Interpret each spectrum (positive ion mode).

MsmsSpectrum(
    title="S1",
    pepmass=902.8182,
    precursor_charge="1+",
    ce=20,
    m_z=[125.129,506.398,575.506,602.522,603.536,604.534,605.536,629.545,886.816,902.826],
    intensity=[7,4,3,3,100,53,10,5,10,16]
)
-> Ion formula C57H108NO6+; adduct and structure open. Class: Glycerolipids. Retention time: 8.9 min.
Peaks: 902.826 precursor | 629.545 C41H73O4+ | 604.534 C38H70NO4+ | 603.536 C39H71O4+

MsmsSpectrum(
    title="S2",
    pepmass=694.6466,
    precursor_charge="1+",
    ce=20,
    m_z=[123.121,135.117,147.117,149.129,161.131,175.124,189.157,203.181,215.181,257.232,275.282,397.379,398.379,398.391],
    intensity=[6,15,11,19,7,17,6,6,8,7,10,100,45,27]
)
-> Ion formula C47H84NO2+; adduct and structure open. Class: Steroids and steroid derivatives. Retention time: 9.4 min.
Peaks: 398.379 C28H48N+ | 397.379 C29H49+ | 215.181 C16H23+ | 203.181 C15H23+ | 161.131 C12H17+ | 147.117 C11H15+ | 135.117 C10H15+

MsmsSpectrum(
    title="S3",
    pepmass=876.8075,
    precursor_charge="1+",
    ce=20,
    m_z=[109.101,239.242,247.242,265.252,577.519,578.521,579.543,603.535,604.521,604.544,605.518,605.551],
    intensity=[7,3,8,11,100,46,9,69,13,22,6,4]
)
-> Likely formula C55H102O6 ([M+NH4]+, ion C55H106NO6+). Retention time: 8.9 min.
Peaks: 605.551 C39H73O4+ | 605.518 C38H69O5+ | 603.535 C39H71O4+ | 577.519 C37H69O4+ | 265.252 C18H33O+ | 247.242 C18H31+ | 109.101 C8H13+

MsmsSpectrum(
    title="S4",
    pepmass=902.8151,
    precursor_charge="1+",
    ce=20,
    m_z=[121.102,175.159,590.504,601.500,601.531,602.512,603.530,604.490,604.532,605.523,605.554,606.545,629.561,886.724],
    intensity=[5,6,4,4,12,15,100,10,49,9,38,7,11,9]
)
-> Ion formula C57H108NO6+; adduct and structure open. Retention time: 9.0 min.
Peaks: 606.545 C38H72NO4+ | 605.554 C39H73O4+ | 604.490 C37H66NO5+ | 603.530 C39H71O4+ | 602.512 C38H68NO4+ | 121.102 C9H13+

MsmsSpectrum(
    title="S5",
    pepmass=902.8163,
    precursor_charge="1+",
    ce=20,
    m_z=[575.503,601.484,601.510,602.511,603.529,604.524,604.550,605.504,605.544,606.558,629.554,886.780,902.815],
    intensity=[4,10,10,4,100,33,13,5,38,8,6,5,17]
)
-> Ion formula C57H108NO6+; adduct and structure open. Retention time: 9.0 min.
Peaks: 902.815 precursor | 886.780 C56H104NO6+ (CH4 lost) | 629.554 C41H73O4+ | 605.544 C39H73O4+ | 604.550 C35H74NO6+ | 604.524 C38H70NO4+ | 603.529 C39H71O4+

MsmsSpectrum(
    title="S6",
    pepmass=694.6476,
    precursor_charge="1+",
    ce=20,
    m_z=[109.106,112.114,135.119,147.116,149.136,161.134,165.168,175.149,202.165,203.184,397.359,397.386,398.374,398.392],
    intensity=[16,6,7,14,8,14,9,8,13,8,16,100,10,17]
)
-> Ion formula C47H84NO2+; adduct and structure open. Retention time: 9.4 min.
Peaks: 398.374 C28H48N+ | 397.386 C29H49+ | 175.149 C13H19+ | 161.134 C12H17+ | 147.116 C11H15+ | 135.119 C10H15+

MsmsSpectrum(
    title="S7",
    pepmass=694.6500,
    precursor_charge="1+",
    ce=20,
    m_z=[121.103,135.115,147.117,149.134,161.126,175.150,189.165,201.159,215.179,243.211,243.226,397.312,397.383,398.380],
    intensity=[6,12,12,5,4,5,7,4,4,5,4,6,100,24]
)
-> Ion formula C47H84NO2+; adduct and structure open. Retention time: 9.4 min.
Peaks: 398.380 C28H48N+ | 397.383 C29H49+ | 397.312 C27H41O2+ | 243.211 C18H27+ | 189.165 C14H21+ | 175.150 C13H19+ | 149.134 C11H17+ | 147.117 C11H15+ | 135.115 C10H15+ | 121.103 C9H13+

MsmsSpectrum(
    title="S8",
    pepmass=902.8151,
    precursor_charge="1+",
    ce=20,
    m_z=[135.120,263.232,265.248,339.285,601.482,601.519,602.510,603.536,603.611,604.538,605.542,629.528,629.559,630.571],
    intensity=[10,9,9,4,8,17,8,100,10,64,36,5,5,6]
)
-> Ion formula C57H108NO6+; adduct and structure open. Class: Glycerolipids. Retention time: 8.9 min.
Peaks: 630.571 C37H76NO6+ | 603.611 C41H79O2+ | 603.536 C39H71O4+ | 602.510 C38H68NO4+ | 601.519 C39H69O4+

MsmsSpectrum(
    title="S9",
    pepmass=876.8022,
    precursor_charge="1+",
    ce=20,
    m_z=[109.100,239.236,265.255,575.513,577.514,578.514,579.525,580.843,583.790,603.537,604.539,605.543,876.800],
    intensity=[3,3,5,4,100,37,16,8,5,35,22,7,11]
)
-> Ion formula C55H106NO6+; adduct and structure open. Retention time: 8.9 min.
Peaks: 876.800 precursor | 603.537 C39H71O4+ | 578.514 C36H68NO4+ | 577.514 C37H69O4+ | 265.255 C18H33O+

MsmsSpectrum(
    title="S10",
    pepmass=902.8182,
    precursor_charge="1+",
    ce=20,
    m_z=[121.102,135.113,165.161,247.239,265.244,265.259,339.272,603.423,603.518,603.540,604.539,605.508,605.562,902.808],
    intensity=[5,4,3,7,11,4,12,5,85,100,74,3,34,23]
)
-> Ion formula C57H108NO6+; adduct and structure open. Class: Glycerolipids. Retention time: 8.9 min.
Peaks: 902.808 precursor | 603.540 C39H71O4+ | 339.272 C24H35O+ | 121.102 C9H13+

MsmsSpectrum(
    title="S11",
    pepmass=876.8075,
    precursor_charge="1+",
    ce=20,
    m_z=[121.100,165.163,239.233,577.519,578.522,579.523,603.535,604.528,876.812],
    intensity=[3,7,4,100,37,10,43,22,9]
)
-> Ion formula C55H106NO6+; adduct and structure open. Retention time: 8.9 min.
Peaks: 604.528 C38H70NO4+ | 603.535 C39H71O4+ | 577.519 C37H69O4+ | 165.163 C12H21+

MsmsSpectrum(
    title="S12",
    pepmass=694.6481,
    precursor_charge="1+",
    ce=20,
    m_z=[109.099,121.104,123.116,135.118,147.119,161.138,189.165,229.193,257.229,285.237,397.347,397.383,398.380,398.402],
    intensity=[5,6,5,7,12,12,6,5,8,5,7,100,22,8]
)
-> Ion formula C47H84NO2+; adduct and structure open. Retention time: 9.4 min.
Peaks: 398.402 C25H52NO2+ | 398.380 C28H48N+ | 397.383 C29H49+ | 397.347 C28H45O+ | 257.229 C19H29+ | 229.193 C17H25+ | 189.165 C14H21+ | 135.118 C10H15+ | 123.116 C9H15+

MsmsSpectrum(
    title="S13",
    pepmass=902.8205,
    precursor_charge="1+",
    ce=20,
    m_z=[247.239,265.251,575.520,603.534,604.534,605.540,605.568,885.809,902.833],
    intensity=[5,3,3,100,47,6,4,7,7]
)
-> Ion formula C57H108NO6+; adduct and structure open. Class: Glycerolipids. Retention time: 8.9 min.
Peaks: 603.534 C39H71O4+

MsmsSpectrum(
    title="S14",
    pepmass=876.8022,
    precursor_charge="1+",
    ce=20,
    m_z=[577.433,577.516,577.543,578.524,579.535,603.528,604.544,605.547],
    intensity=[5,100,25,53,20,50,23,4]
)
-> Ion formula C55H106NO6+; adduct and structure open. Retention time: 8.9 min.
Peaks: 603.528 C39H71O4+ | 579.535 C37H71O4+ | 577.516 C37H69O4+

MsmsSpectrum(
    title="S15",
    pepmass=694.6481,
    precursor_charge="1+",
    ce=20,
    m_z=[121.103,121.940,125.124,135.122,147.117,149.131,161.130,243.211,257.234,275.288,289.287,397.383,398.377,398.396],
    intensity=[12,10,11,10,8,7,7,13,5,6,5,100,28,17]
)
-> Ion formula C47H84NO2+; adduct and structure open. Retention time: 9.3 min.
Peaks: 398.396 C25H52NO2+ | 398.377 C28H48N+ | 397.383 C29H49+ | 289.287 C21H37+ | 243.211 C18H27+ | 149.131 C11H17+ | 147.117 C11H15+

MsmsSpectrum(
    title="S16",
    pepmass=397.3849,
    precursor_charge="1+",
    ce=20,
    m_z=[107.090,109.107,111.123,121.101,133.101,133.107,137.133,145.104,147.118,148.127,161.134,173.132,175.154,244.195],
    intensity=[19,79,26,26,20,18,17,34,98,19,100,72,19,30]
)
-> Ion formula C29H49+; adduct and structure open. Possibly formed in the source. Retention time: 9.4 min.
Peaks: 173.132 C13H17+ | 161.134 C12H17+ | 147.118 C11H15+ | 137.133 C10H17+ | 133.101 C10H13+ | 121.101 C9H13+

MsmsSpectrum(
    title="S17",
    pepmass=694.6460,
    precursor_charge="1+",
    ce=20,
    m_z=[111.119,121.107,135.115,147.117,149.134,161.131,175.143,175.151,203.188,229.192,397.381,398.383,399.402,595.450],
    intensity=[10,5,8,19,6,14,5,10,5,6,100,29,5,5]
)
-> Ion formula C47H84NO2+; adduct and structure open. Retention time: 9.3 min.
Peaks: 399.402 C29H51+ | 397.381 C29H49+ | 161.131 C12H17+ | 147.117 C11H15+ | 135.115 C10H15+ | 111.119 C8H15+

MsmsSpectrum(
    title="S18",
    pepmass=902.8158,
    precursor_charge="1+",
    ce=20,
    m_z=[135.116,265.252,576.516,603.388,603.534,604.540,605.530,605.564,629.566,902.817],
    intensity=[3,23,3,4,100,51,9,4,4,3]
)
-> Lipid: TG 54:3 (C57H104O6, [M+NH4]+). Only the total of carbons and double bonds is known. Retention time: 8.9 min.
Peaks: 902.817 precursor | 603.534 C39H71O4+ | 265.252 C18H33O+

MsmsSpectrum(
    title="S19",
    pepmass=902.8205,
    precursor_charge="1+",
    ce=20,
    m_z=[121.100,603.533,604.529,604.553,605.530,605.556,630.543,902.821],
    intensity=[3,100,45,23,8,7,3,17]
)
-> Ion formula C57H108NO6+; adduct and structure open. Retention time: 8.9 min.
Peaks: 902.821 precursor | 604.553 C35H74NO6+ | 604.529 C38H70NO4+ | 603.533 C39H71O4+

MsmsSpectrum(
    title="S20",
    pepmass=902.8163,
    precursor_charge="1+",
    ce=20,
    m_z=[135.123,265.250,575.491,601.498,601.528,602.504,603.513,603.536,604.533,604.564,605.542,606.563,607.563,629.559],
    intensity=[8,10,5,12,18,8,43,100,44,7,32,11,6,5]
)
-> Ion formula C57H108NO6+; adduct and structure open. Class: Glycerolipids. Retention time: 9.0 min.
Peaks: 607.563 C39H75O4+ | 604.564 C39H74NO3+ | 604.533 C38H70NO4+ | 603.536 C39H71O4+ | 265.250 C18H33O+

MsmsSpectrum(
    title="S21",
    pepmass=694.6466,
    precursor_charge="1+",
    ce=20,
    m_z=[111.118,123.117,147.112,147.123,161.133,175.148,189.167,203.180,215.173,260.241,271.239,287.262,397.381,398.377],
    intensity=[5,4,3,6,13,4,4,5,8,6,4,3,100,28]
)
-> Ion formula C47H84NO2+; adduct and structure open. Retention time: 9.4 min.
Peaks: 398.377 C28H48N+ | 397.381 C29H49+ | 271.239 C20H31+ | 203.180 C15H23+ | 175.148 C13H19+ | 161.133 C12H17+ | 111.118 C8H15+

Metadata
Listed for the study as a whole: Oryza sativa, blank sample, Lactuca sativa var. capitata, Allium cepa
Mass spectrometer: Waters Xevo G2 Q-Tof
Sample metadata: organism: Allium cepa; tissue: bulb
Data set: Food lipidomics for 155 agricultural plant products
